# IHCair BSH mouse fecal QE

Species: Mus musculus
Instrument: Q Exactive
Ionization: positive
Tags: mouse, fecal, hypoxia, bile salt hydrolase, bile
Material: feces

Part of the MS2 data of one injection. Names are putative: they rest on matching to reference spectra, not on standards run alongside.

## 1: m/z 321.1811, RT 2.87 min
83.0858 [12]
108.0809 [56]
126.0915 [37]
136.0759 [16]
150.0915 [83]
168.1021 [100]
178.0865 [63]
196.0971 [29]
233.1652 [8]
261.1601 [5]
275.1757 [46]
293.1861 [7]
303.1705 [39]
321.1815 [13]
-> C17H25N2O4+; most likely C17H24N2O4 as [M+H]+. No structure assigned.
Peaks:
  321.1815: precursor
  303.1705: C17H23N2O3+ (loss of H2O)
  293.1861: C16H25N2O3+ (loss of CO)
  275.1757: C16H23N2O2+ (loss of CH2O2)
  261.1601: C15H21N2O2+ (loss of C2H4O2)
  233.1652: C14H21N2O+ (loss of C3H4O3)
  196.0971: C10H14NO3+
  178.0865: C10H12NO2+
  168.1021: C9H14NO2+
  150.0915: C9H12NO+
  136.0759: C8H10NO+
  126.0915: C7H12NO+
  108.0809: C7H10N+
  83.0858: C6H11+

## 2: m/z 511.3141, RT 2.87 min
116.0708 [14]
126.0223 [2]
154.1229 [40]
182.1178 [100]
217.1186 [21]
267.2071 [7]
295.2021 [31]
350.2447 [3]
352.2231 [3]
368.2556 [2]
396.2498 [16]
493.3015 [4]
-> C25H43N4O7+; most likely C25H42N4O7 as [M+H]+. No structure assigned. Class: Polypeptides.
Peaks:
  396.2498: C20H34N3O5+
  295.2021: C16H27N2O3+
  267.2071: C15H27N2O2+
  217.1186: C9H17N2O4+
  182.1178: C10H16NO2+
  154.1229: C9H16NO+
  116.0708: C5H10NO2+

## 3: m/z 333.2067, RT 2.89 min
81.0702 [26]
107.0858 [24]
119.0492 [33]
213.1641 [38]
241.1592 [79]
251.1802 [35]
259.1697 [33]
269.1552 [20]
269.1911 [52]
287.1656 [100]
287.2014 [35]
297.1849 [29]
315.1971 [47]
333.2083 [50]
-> The ion is C20H29O4+.
Peaks:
  333.2083: precursor
  315.1971: C20H27O3+ (loss of H2O)
  297.1849: C20H25O2+ (loss of 2 H2O)
  287.2014: C19H27O2+ (loss of CH2O2)
  287.1656: C18H23O3+ (loss of C2H6O)
  269.1911: C19H25O+ (loss of CH2O2 + H2O)
  269.1552: C18H21O2+ (loss of C2H8O2)
  259.1697: C17H23O2+ (loss of C3H6O2)
  251.1802: C19H23+ (loss of CH6O4)
  241.1592: C17H21O+ (loss of C3H8O3)
  213.1641: C16H21+
  119.0492: C8H7O+
  107.0858: C8H11+
  81.0702: C6H9+

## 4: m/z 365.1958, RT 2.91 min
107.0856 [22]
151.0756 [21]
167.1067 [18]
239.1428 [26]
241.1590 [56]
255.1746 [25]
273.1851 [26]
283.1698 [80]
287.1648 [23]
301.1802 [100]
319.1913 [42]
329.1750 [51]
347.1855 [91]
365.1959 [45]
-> C20H29O6+; most likely C20H28O6 as [M+H]+. No structure assigned.
Ranked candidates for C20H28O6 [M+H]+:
  Amarolide, CC1CC(O)C(=O)C2(C)C1CC1OC(=O)CC3C(C)C(=O)C(O)C2C13C 0.19
  CC12CCC3C(CC(=O)O1)(C2)C(=O)CC1C(C)(C(=O)O)CCC(O)C13C 0.11
  something else 0.70
Peaks:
  365.1959: precursor
  347.1855: C20H27O5+ (loss of H2O)
  329.1750: C20H25O4+ (loss of 2 H2O)
  319.1913: C19H27O4+ (loss of CH2O2)
  301.1802: C19H25O3+ (loss of CH2O2 + H2O)
  287.1648: C18H23O3+ (loss of C2H6O3)
  283.1698: C19H23O2+ (loss of CH6O4)
  273.1851: C18H25O2+ (loss of C2H4O4)
  255.1746: C18H23O+
  241.1590: C17H21O+
  239.1428: C17H19O+
  167.1067: C10H15O2+
  151.0756: C9H11O2+
  107.0856: C8H11+

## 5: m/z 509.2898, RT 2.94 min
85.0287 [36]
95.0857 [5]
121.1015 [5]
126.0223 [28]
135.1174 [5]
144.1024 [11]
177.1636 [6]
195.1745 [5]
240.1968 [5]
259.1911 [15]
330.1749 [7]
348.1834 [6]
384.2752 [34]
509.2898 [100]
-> C23H45N2O8S+; most likely C23H44N2O8S as [M+H]+. No structure assigned.
Ranked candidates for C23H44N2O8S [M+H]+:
  C[N+](C)(C)CC(CC(=O)[O-])OC(=O)CCCCCCCCCCCCC(=O)NCCS(=O)(=O)O (in silico) 0.22
  something else 0.78
Peaks:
  509.2898: precursor
  384.2752: C21H38NO5+
  348.1834: C16H30NO5S+
  330.1749: C16H28NO4S+
  259.1911: C14H27O4+
  240.1968: C14H26NO2+
  195.1745: C13H23O+
  177.1636: C13H21+
  144.1024: C7H14NO2+
  135.1174: C10H15+
  126.0223: C2H8NO3S+
  121.1015: C9H13+
  95.0857: C7H11+
  85.0287: C4H5O2+

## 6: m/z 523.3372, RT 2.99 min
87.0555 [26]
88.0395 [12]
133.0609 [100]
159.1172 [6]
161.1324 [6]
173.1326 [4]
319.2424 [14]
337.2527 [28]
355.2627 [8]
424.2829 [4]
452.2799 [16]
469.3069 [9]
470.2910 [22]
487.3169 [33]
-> C28H47N2O7+; most likely C28H46N2O7 as [M+H]+. No structure assigned.
Peaks:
  487.3169: C28H43N2O5+ (loss of 2 H2O)
  470.2910: C28H40NO5+ (loss of 2 H2O + NH3)
  469.3069: C28H41N2O4+ (loss of 3 H2O)
  452.2799: C28H38NO4+ (loss of H9NO3)
  355.2627: C24H35O2+
  173.1326: C13H17+
  161.1324: C12H17+
  159.1172: C12H15+
  133.0609: C4H9N2O3+
  88.0395: C3H6NO2+
  87.0555: C3H7N2O+

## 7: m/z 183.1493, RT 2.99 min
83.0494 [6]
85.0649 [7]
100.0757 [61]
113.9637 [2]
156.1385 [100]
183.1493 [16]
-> The ion is C10H19N2O+.
Peaks:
  183.1493: precursor
  156.1385: C9H18NO+ (loss of HCN)
  100.0757: C5H10NO+ (loss of C5H9N)
  85.0649: C5H9O+ (loss of C5H10N2)
  83.0494: C5H7O+

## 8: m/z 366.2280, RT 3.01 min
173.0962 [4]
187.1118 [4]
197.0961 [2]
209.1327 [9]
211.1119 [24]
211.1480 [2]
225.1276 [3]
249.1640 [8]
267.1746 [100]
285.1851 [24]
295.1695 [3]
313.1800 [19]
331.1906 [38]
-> C20H32NO5+; most likely C20H28O5 as [M+NH4]+. No structure assigned.
Peaks:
  331.1906: C20H27O4+ (loss of H2O + NH3)
  313.1800: C20H25O3+ (loss of 2 H2O + NH3)
  285.1851: C19H25O2+ (loss of CH7NO3)
  267.1746: C19H23O+ (loss of CH9NO4)
  249.1640: C19H21+

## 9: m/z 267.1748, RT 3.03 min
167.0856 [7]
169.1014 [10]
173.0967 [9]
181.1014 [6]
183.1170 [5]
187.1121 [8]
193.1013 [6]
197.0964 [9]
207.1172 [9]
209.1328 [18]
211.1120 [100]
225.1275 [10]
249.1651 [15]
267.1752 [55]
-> The ion is C19H23O+.
Peaks:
  267.1752: precursor
  249.1651: C19H21+ (loss of H2O)
  225.1275: C16H17O+ (loss of C3H6)
  211.1120: C15H15O+ (loss of C4H8)
  209.1328: C16H17+ (loss of C3H6O)
  207.1172: C16H15+ (loss of C3H8O)
  197.0964: C14H13O+ (loss of C5H10)
  193.1013: C15H13+ (loss of C4H10O)
  187.1121: C13H15O+ (loss of C6H8)
  183.1170: C14H15+ (loss of C5H8O)
  181.1014: C14H13+ (loss of C5H10O)
  173.0967: C12H13O+ (loss of C7H10)
  169.1014: C13H13+ (loss of C6H10O)
  167.0856: C13H11+

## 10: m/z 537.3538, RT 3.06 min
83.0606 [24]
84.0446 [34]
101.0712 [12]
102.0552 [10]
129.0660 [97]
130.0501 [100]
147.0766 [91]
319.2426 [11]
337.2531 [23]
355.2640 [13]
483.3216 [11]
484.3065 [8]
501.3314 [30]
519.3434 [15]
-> Gln-CA, CC(CCC(=O)NC(CCC(N)=O)C(=O)O)C1CCC2C3C(O)CC4CC(O)CCC4(C)C3CC(O)C12C or a close isomer (C29H48N2O7, [M+H]+).
Peaks:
  519.3434: C29H47N2O6+ (loss of H2O)
  501.3314: C29H45N2O5+ (loss of 2 H2O)
  484.3065: C29H42NO5+ (loss of 2 H2O + NH3)
  483.3216: C29H43N2O4+ (loss of 3 H2O)
  355.2640: C24H35O2+
  147.0766: C5H11N2O3+
  130.0501: C5H8NO3+
  129.0660: C5H9N2O2+
  102.0552: C4H8NO2+
  101.0712: C4H9N2O+
  84.0446: C4H6NO+
  83.0606: C4H7N2+

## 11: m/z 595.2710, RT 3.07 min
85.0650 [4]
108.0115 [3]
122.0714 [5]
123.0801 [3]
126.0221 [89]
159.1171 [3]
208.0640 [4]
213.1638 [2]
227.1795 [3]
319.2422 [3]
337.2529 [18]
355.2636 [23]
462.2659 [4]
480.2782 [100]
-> C26H47N2O9S2+; most likely C26H43NO9S2 as [M+NH4]+. No structure assigned.
Ranked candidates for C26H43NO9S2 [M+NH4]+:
  CC(CCC(=O)NCCS(=O)(=O)O)C1CCC2C3C(OS(=O)(=O)O)CC4CC(=O)CCC4(C)C3CCC12C (in silico) 0.19
  something else 0.81
Peaks:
  355.2636: C24H35O2+
  126.0221: C2H8NO3S+

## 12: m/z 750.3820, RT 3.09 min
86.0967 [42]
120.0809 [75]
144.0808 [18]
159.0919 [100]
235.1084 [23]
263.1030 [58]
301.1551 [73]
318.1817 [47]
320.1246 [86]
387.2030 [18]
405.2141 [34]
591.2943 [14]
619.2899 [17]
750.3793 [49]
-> C38H52N7O9+; most likely C38H51N7O9 as [M+H]+. No structure assigned.
Peaks:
  750.3793: precursor
  318.1817: C17H24N3O3+
  301.1551: C17H21N2O3+
  263.1030: C13H15N2O4+
  235.1084: C12H15N2O3+
  159.0919: C10H11N2+
  144.0808: C10H10N+
  120.0809: C8H10N+
  86.0967: C5H12N+

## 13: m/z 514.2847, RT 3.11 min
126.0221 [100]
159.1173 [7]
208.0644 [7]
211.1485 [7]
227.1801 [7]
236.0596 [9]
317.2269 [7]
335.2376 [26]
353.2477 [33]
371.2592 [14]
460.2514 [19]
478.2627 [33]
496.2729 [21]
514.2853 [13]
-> The ion is C26H44NO7S+.
Peaks:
  514.2853: precursor
  496.2729: C26H42NO6S+ (loss of H2O)
  478.2627: C26H40NO5S+ (loss of 2 H2O)
  460.2514: C26H38NO4S+ (loss of 3 H2O)
  371.2592: C24H35O3+
  353.2477: C24H33O2+
  335.2376: C24H31O+
  317.2269: C24H29+
  236.0596: C8H14NO5S+
  227.1801: C17H23+
  211.1485: C16H19+
  208.0644: C7H14NO4S+
  159.1173: C12H15+
  126.0221: C2H8NO3S+

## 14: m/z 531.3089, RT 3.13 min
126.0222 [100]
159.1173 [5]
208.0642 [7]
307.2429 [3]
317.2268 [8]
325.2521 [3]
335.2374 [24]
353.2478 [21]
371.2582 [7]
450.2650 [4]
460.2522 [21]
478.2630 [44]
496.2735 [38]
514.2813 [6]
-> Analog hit: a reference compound | CC(CCC(=O)O)C1CCC2C3C(O)CC4CC(NCCS(=O)(=O)O)CCC4(C)C3CCC12C | [M+NH4]+ | delta +13.9793 | +O -H2. That gives C26H43NO7S ([M+NH4]+). Probably CH2 oxidized to a carbonyl; the site is not known. The scaffold is a hypothesis.
Peaks:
  496.2735: C26H42NO6S+ (loss of H2O + NH3)
  478.2630: C26H40NO5S+ (loss of 2 H2O + NH3)
  460.2522: C26H38NO4S+ (loss of H9NO3)
  371.2582: C24H35O3+
  159.1173: C12H15+
  126.0222: C2H8NO3S+

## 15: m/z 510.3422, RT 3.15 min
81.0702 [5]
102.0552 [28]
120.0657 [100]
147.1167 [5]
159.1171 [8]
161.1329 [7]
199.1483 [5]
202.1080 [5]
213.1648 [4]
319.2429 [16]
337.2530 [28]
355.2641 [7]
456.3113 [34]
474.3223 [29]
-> C28H48NO7+; most likely C28H47NO7 as [M+H]+. No structure assigned.
Ranked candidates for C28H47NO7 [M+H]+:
  Thr-bMCA, CC(O)C(NC(=O)CCC(C)C1CCC2C3C(O)C(O)C4CC(O)CCC4(C)C3CCC12C)C(=O)O (in silico) 0.04
  Thr-CA, CC(O)C(NC(=O)CCC(C)C1CCC2C3C(O)CC4CC(O)CCC4(C)C3CC(O)C12C)C(=O)O 0.03
  CC(CCC(=O)NC(CCO)C(=O)O)C1CCC2C3C(O)C(O)C4CC(O)CCC4(C)C3CCC12C (in silico) 0.03
  something else 0.90
Peaks:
  474.3223: C28H44NO5+ (loss of 2 H2O)
  456.3113: C28H42NO4+ (loss of 3 H2O)
  213.1648: C16H21+
  202.1080: C9H16NO4+
  199.1483: C15H19+
  161.1329: C12H17+
  159.1171: C12H15+
  147.1167: C11H15+
  120.0657: C4H10NO3+
  102.0552: C4H8NO2+
  81.0702: C6H9+

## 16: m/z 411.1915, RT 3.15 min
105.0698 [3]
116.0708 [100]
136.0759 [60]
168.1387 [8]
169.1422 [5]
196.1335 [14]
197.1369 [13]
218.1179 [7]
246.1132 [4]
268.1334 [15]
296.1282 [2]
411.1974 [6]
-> C23H27N2O5+; most likely C23H26N2O5 as [M+H]+. No structure assigned.
Ranked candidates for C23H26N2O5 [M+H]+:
  O=C(CCc1ccccc1)NC(Cc1ccc(O)cc1)C(=O)N1CCCC1C(=O)O (in silico) 0.19
  something else 0.81
Peaks:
  268.1334: C17H18NO2+
  218.1179: C13H16NO2+
  196.1335: C11H18NO2+
  168.1387: C10H18NO+
  136.0759: C8H10NO+
  116.0708: C5H10NO2+

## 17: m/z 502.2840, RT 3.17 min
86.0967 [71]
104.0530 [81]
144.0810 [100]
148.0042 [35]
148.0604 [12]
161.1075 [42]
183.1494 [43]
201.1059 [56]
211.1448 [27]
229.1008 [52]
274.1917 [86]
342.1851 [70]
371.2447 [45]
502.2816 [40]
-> C26H40N5O3S+; most likely C26H39N5O3S as [M+H]+. No structure assigned.
Ranked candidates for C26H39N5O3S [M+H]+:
  CCC(C)C(NC(=O)C1CCCN1C(=O)C(N)CCSC)C(=O)NCCc1c[nH]c2ccccc12 (in silico) 0.12
  CSCCC(N)C(=O)N1CCCC1C(=O)NC(CC(C)C)C(=O)NCCc1c[nH]c2ccccc12 (in silico) 0.06
  something else 0.82
Peaks:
  502.2816: precursor
  371.2447: C21H31N4O2+
  274.1917: C16H24N3O+
  211.1448: C11H19N2O2+
  201.1059: C9H17N2OS+
  183.1494: C10H19N2O+
  161.1075: C10H13N2+
  144.0810: C10H10N+
  104.0530: C4H10NS+
  86.0967: C5H12N+

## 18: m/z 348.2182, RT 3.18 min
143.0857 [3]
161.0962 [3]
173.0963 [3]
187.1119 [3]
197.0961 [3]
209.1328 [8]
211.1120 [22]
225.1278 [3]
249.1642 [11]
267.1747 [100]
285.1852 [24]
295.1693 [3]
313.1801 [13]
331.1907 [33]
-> C20H30NO4+; most likely C20H26O4 as [M+NH4]+. No structure assigned.
Ranked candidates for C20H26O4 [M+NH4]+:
  C=C(CO)c1ccc2c(c1)C(O)CC1C(C)(C(=O)O)CCCC21C 0.07
  15-Hydroxy-7-oxodehydroabietic acid, CC(C)(O)c1ccc2c(c1)C(=O)CC1C(C)(C(=O)O)CCCC21C 0.03
  something else 0.90
Peaks:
  331.1907: C20H27O4+ (loss of NH3)
  313.1801: C20H25O3+ (loss of H2O + NH3)
  285.1852: C19H25O2+ (loss of CH5NO2)
  267.1747: C19H23O+ (loss of CH7NO3)
  249.1642: C19H21+ (loss of CH9NO4)

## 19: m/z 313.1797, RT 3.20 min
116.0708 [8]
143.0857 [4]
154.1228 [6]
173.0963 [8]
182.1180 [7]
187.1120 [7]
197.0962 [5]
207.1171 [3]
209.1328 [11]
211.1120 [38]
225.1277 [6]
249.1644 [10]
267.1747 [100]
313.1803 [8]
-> The ion is C20H25O3+.
Peaks:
  313.1803: precursor
  267.1747: C19H23O+ (loss of CH2O2)
  249.1644: C19H21+ (loss of CH2O2 + H2O)
  225.1277: C16H17O+ (loss of C4H8O2)
  211.1120: C15H15O+
  209.1328: C16H17+
  197.0962: C14H13O+
  187.1120: C13H15O+
  173.0963: C12H13O+

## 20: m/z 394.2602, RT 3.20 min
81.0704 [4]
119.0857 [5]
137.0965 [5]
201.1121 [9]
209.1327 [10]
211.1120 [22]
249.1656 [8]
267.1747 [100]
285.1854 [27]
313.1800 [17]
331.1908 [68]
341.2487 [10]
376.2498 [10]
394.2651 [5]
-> The ion is C22H36NO5+.
Peaks:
  376.2498: C22H34NO4+ (loss of H2O)
  331.1908: C20H27O4+ (loss of C2H9NO)
  313.1800: C20H25O3+ (loss of C2H11NO2)
  285.1854: C19H25O2+
  267.1747: C19H23O+
  211.1120: C15H15O+
  209.1327: C16H17+
  201.1121: C10H17O4+
  137.0965: C9H13O+
  119.0857: C9H11+

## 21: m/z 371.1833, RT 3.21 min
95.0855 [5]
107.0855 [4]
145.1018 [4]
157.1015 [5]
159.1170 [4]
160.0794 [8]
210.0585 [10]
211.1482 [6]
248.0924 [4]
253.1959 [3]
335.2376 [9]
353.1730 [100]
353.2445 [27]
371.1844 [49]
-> C20H28NaO5+; most likely C20H28O5 as [M+Na]+. No structure assigned.
Peaks:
  371.1844: precursor
  353.1730: C20H26NaO4+ (loss of H2O)
  211.1482: C16H19+
  157.1015: C12H13+
  145.1018: C11H13+
  95.0855: C7H11+

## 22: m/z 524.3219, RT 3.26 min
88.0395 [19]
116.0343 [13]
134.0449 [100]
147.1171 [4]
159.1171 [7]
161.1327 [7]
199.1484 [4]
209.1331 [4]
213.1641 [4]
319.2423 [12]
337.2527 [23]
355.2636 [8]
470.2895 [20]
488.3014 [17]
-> C28H46NO8+; most likely C28H45NO8 as [M+H]+. No structure assigned.
Peaks:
  488.3014: C28H42NO6+ (loss of 2 H2O)
  470.2895: C28H40NO5+ (loss of 3 H2O)
  355.2636: C24H35O2+
  199.1484: C15H19+
  161.1327: C12H17+
  159.1171: C12H15+
  147.1171: C11H15+
  134.0449: C4H8NO4+
  116.0343: C4H6NO3+
  88.0395: C3H6NO2+

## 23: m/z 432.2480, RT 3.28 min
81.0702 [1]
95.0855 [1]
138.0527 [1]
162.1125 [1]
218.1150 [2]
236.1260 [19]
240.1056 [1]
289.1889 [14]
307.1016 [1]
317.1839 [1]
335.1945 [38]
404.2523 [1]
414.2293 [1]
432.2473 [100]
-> C21H35N3NaO5+; most likely C21H35N3O5 as [M+Na]+. No structure assigned. Another ion of the same compound would help confirm this.
Peaks:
  432.2473: precursor
  335.1945: C16H28N2NaO4+ (loss of C5H7NO)
  289.1889: C15H26N2NaO2+
  236.1260: C11H19NNaO3+
  218.1150: C11H17NNaO2+

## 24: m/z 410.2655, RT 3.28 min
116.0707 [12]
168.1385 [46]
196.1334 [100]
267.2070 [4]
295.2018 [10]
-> C21H36N3O5+; most likely C21H35N3O5 as [M+H]+. No structure assigned.
Peaks:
  295.2018: C16H27N2O3+
  196.1334: C11H18NO2+
  168.1385: C10H18NO+
  116.0707: C5H10NO2+

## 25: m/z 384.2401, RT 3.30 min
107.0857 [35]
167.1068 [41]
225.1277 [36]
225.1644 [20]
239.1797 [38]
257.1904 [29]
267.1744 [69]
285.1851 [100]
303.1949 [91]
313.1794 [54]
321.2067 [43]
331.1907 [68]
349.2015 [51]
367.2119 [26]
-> C20H34NO6+; most likely C20H30O6 as [M+NH4]+. No structure assigned.
Peaks:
  367.2119: C20H31O6+ (loss of NH3)
  349.2015: C20H29O5+ (loss of H2O + NH3)
  331.1907: C20H27O4+ (loss of 2 H2O + NH3)
  321.2067: C19H29O4+ (loss of CH5NO2)
  313.1794: C20H25O3+ (loss of H9NO3)
  303.1949: C19H27O3+ (loss of CH7NO3)
  285.1851: C19H25O2+ (loss of CH9NO4)
  267.1744: C19H23O+
  257.1904: C18H25O+
  239.1797: C18H23+
  225.1644: C17H21+
  167.1068: C10H15O2+
  107.0857: C8H11+

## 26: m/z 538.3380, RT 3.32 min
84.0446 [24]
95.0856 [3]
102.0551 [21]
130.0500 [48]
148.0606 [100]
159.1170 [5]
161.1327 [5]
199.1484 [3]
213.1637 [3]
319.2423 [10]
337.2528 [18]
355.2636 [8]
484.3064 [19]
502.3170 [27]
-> C29H48NO8+; most likely C29H47NO8 as [M+H]+. No structure assigned. Class: Steroids and steroid derivatives.
Peaks:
  502.3170: C29H44NO6+ (loss of 2 H2O)
  484.3064: C29H42NO5+ (loss of 3 H2O)
  355.2636: C24H35O2+
  161.1327: C12H17+
  159.1170: C12H15+
  148.0606: C5H10NO4+
  130.0500: C5H8NO3+
  102.0551: C4H8NO2+
  84.0446: C4H6NO+

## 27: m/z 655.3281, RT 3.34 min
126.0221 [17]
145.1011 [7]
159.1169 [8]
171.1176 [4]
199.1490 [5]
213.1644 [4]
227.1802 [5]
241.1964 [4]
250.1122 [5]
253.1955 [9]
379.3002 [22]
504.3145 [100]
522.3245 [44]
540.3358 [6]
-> C29H55N2O10S2+; most likely C29H51NO10S2 as [M+NH4]+. No structure assigned.
Ranked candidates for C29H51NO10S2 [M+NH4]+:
  CC(CCCC(C)C1CCC2C3C(O)CC4CC(OS(=O)(=O)O)CCC4(C)C3CC(O)C12C)C(=O)NCCS(=O)(=O)O (in silico) 0.12
  CC(CCCC(C)C1CCC2C3C(OS(=O)(=O)O)CC4CC(O)CCC4(C)C3CC(O)C12C)C(=O)NCCS(=O)(=O)O (in silico) 0.05
  something else 0.83
Peaks:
  253.1955: C19H25+
  250.1122: C10H20NO4S+
  227.1802: C17H23+
  199.1490: C15H19+
  159.1169: C12H15+
  145.1011: C11H13+
  126.0221: C2H8NO3S+

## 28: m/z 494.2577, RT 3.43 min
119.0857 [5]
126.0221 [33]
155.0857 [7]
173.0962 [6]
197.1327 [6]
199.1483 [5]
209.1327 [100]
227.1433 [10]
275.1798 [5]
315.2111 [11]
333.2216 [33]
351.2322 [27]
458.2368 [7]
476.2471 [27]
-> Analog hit: a known compound | CC(CCC(=O)NCCS(=O)(=O)O)C1CCC2C3C=CC4CC(=O)CCC4(C)C3CC(O)C12C | [M+H]+ | delta -2.0157 | -H2. That gives C26H39NO6S ([M+H]+). The formula is firmer than the structure.
Peaks:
  476.2471: C26H38NO5S+ (loss of H2O)
  458.2368: C26H36NO4S+ (loss of 2 H2O)
  351.2322: C24H31O2+
  333.2216: C24H29O+
  315.2111: C24H27+
  227.1433: C16H19O+
  209.1327: C16H17+
  199.1483: C15H19+
  197.1327: C15H17+
  173.0962: C12H13O+
  155.0857: C12H11+
  126.0221: C2H8NO3S+
  119.0857: C9H11+

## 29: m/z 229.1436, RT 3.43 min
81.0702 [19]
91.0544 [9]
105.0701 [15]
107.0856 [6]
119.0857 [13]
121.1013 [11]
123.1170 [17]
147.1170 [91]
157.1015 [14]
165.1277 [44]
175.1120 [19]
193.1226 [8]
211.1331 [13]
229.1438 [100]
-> [M+H]+ of C12H20O4. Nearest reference: FA 12:2;O2; the fit is partial.
Peaks:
  229.1438: precursor
  193.1226: C12H17O2+ (loss of 2 H2O)
  175.1120: C12H15O+ (loss of 3 H2O)
  165.1277: C11H17O+ (loss of CH2O2 + H2O)
  157.1015: C12H13+ (loss of H8O4)
  147.1170: C11H15+ (loss of CH6O4)
  123.1170: C9H15+
  121.1013: C9H13+
  119.0857: C9H11+
  107.0856: C8H11+
  105.0701: C8H9+
  91.0544: C7H7+
  81.0702: C6H9+

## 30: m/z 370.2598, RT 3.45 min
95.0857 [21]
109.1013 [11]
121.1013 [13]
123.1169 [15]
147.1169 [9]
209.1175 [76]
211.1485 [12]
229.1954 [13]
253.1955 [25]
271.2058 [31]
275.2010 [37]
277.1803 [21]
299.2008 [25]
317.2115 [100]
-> C20H36NO5+; most likely C20H32O5 as [M+NH4]+. No structure assigned.
Peaks:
  317.2115: C20H29O3+ (loss of 2 H2O + NH3)
  299.2008: C20H27O2+ (loss of H9NO3)
  277.1803: C17H25O3+ (loss of C3H11NO2)
  275.2010: C18H27O2+ (loss of C2H9NO3)
  271.2058: C19H27O+ (loss of CH9NO4)
  253.1955: C19H25+
  229.1954: C17H25+
  209.1175: C12H17O3+
  147.1169: C11H15+
  123.1169: C9H15+
  121.1013: C9H13+
  109.1013: C8H13+
  95.0857: C7H11+
